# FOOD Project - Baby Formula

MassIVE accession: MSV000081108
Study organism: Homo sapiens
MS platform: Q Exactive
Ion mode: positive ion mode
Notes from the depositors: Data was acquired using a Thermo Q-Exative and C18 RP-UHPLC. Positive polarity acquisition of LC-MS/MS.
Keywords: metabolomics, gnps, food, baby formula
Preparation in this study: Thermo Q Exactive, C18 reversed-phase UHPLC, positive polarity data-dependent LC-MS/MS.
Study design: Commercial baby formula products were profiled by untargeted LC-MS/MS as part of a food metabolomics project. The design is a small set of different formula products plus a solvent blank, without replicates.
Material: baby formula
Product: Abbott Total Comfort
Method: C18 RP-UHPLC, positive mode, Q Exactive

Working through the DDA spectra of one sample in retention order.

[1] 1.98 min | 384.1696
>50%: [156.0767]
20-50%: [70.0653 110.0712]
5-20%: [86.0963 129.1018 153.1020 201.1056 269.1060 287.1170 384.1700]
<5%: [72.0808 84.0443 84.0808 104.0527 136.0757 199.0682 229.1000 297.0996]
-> C16H26N5O4S+; most likely C16H25N5O4S as [M+H]+. No structure assigned. Class: Carboxylic acids and derivatives. Confidence 1.00.
Possible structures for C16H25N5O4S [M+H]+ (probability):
  CSCCC(NC(=O)C1CCCN1)C(=O)NC(Cc1cnc[nH]1)C(=O)O: 0.53
  none of these: 0.47
Peak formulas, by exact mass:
  70.0653 = C4H8N+
  84.0808 = C5H10N+
  86.0963 = C5H12N+
  110.0712 = C5H8N3+
  129.1018 = C6H13N2O+
  153.1020 = C8H13N2O+
  156.0767 = C6H10N3O2+
  201.1056 = C9H17N2OS+
  269.1060 = C11H17N4O2S+
  287.1170 = C11H19N4O3S+ (loss of C5H7NO)
  384.1700 = precursor

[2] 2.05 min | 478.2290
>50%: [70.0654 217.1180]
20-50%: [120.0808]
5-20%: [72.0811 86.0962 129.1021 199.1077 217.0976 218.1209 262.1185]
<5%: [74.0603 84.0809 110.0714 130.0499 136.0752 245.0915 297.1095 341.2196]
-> Composition C22H32N5O7+; not identified further. Class: Polypeptides. Confidence 1.00.
Peak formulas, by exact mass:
  70.0654 = C4H8N+
  72.0811 = C4H10N+
  86.0962 = C5H12N+
  120.0808 = C8H10N+
  129.1021 = C6H13N2O+
  199.1077 = C9H15N2O3+
  217.0976 = C12H13N2O2+
  217.1180 = C9H17N2O4+
  262.1185 = C13H16N3O3+

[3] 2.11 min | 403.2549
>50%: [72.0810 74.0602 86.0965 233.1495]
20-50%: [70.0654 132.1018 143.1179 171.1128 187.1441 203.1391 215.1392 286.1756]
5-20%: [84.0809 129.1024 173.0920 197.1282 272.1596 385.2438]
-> C18H35N4O6+; most likely C18H34N4O6 as [M+H]+. No structure assigned. Confidence 0.99.
Peak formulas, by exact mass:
  70.0654 = C4H8N+
  72.0810 = C4H10N+
  74.0602 = C3H8NO+
  84.0809 = C5H10N+
  86.0965 = C5H12N+
  129.1024 = C6H13N2O+
  132.1018 = C6H14NO2+
  143.1179 = C7H15N2O+
  171.1128 = C8H15N2O2+
  173.0920 = C7H13N2O3+
  187.1441 = C9H19N2O2+
  197.1282 = C10H17N2O2+
  203.1391 = C9H19N2O3+
  215.1392 = C10H19N2O3+
  233.1495 = C10H21N2O4+
  272.1596 = C12H22N3O4+
  286.1756 = C13H24N3O4+
  385.2438 = C18H33N4O5+ (loss of H2O)

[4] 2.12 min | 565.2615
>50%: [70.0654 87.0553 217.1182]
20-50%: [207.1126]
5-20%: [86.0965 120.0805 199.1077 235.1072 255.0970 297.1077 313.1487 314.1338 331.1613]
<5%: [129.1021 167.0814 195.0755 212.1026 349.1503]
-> C25H37N6O9+; most likely C25H36N6O9 as [M+H]+. No structure assigned. Class: Polypeptides. Confidence 1.00.
Possible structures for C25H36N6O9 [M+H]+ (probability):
  CC(O)C(NC(=O)C1CCCN1C(=O)C(CC(N)=O)NC(=O)C(Cc1ccccc1)NC(=O)C(N)CO)C(=O)O (in silico): 0.19
  none of these: 0.81
Peak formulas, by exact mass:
  70.0654 = C4H8N+
  86.0965 = C5H12N+
  87.0553 = C3H7N2O+
  120.0805 = C8H10N+
  167.0814 = C8H11N2O2+
  199.1077 = C9H15N2O3+
  207.1126 = C11H15N2O2+
  212.1026 = C9H14N3O3+
  217.1182 = C9H17N2O4+
  235.1072 = C12H15N2O3+
  255.0970 = C11H15N2O5+
  297.1077 = C13H17N2O6+
  313.1487 = C12H25O9+
  314.1338 = C13H20N3O6+
  331.1613 = C13H23N4O6+

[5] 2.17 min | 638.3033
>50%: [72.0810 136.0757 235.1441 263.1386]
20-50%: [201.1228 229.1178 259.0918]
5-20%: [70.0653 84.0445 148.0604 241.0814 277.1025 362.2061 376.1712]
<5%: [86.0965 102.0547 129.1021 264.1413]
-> C29H44N5O11+; most likely C29H43N5O11 as [M+H]+. No structure assigned. Class: Carboxylic acids and derivatives. Confidence 0.99.
Possible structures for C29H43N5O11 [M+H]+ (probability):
  CC(C)C(NC(=O)C(N)Cc1ccc(O)cc1)C(=O)NC(C(=O)NC(CCC(=O)O)C(=O)NC(CCC(=O)O)C(=O)O)C(C)C (in silico): 0.14
  CC(C)C(NC(=O)C(N)Cc1ccc(O)cc1)C(=O)NC(CCC(=O)O)C(=O)NC(C(=O)NC(CCC(=O)O)C(=O)O)C(C)C (in silico): 0.03
  none of these: 0.83
Peak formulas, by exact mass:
  70.0653 = C4H8N+
  72.0810 = C4H10N+
  84.0445 = C4H6NO+
  86.0965 = C5H12N+
  102.0547 = C4H8NO2+
  136.0757 = C8H10NO+
  148.0604 = C5H10NO4+
  201.1228 = C9H17N2O3+
  229.1178 = C10H17N2O4+
  235.1441 = C13H19N2O2+
  241.0814 = C10H13N2O5+
  259.0918 = C10H15N2O6+
  263.1386 = C14H19N2O3+
  277.1025 = C10H17N2O7+
  362.2061 = C19H28N3O4+
  376.1712 = C15H26N3O8+

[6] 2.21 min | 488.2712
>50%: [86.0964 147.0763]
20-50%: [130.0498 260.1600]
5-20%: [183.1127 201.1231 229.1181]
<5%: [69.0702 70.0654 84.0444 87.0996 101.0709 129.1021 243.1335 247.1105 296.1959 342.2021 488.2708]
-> Composition C21H38N5O8+; not identified further. Class: Polypeptides. Confidence 1.00.
Peak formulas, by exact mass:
  84.0444 = C4H6NO+
  86.0964 = C5H12N+
  130.0498 = C5H8NO3+
  147.0763 = C5H11N2O3+
  183.1127 = C9H15N2O2+
  201.1231 = C9H17N2O3+
  229.1181 = C10H17N2O4+
  260.1600 = C11H22N3O4+
  488.2708 = precursor

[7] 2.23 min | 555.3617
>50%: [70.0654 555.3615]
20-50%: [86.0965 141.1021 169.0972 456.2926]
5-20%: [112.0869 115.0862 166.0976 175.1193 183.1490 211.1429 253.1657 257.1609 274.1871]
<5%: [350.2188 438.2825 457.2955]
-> C25H47N8O6+; most likely C25H46N8O6 as [M+H]+. No structure assigned. Class: Polypeptides. Confidence 0.99.
Possible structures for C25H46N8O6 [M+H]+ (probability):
  CC(C)CC(NC(=O)C1CCCN1C(=O)C(C)N)C(=O)NC(CCCNC(=N)N)C(=O)NC(C(=O)O)C(C)C (in silico): 0.12
  none of these: 0.88
Peak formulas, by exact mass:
  70.0654 = C4H8N+
  86.0965 = C5H12N+
  112.0869 = C5H10N3+
  115.0862 = C5H11N2O+
  141.1021 = C7H13N2O+
  166.0976 = C8H12N3O+
  169.0972 = C8H13N2O2+
  175.1193 = C6H15N4O2+
  183.1490 = C10H19N2O+
  211.1429 = C9H17N5O+•
  253.1657 = C12H21N4O2+
  257.1609 = C11H21N4O3+
  274.1871 = C11H24N5O3+
  350.2188 = C17H28N5O3+
  438.2825 = C20H36N7O4+
  456.2926 = C20H38N7O5+ (loss of C5H9NO)
  555.3615 = precursor

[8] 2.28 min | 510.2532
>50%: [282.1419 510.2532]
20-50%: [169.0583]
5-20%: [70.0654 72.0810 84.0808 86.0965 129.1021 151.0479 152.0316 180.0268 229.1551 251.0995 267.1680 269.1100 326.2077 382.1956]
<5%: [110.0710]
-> C21H37N5NaO8+; most likely C21H37N5O8 as [M+Na]+. No structure assigned. Confidence 1.00.
Peak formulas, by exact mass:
  70.0654 = C4H8N+
  72.0810 = C4H10N+
  84.0808 = C5H10N+
  86.0965 = C5H12N+
  110.0710 = C5H8N3+
  129.1021 = C6H13N2O+
  151.0479 = C5H8N2NaO2+
  152.0316 = C5H7NNaO3+
  169.0583 = C5H10N2NaO3+
  180.0268 = C6H7NNaO4+
  229.1551 = C11H21N2O3+
  267.1680 = C12H24N2NaO3+
  510.2532 = precursor
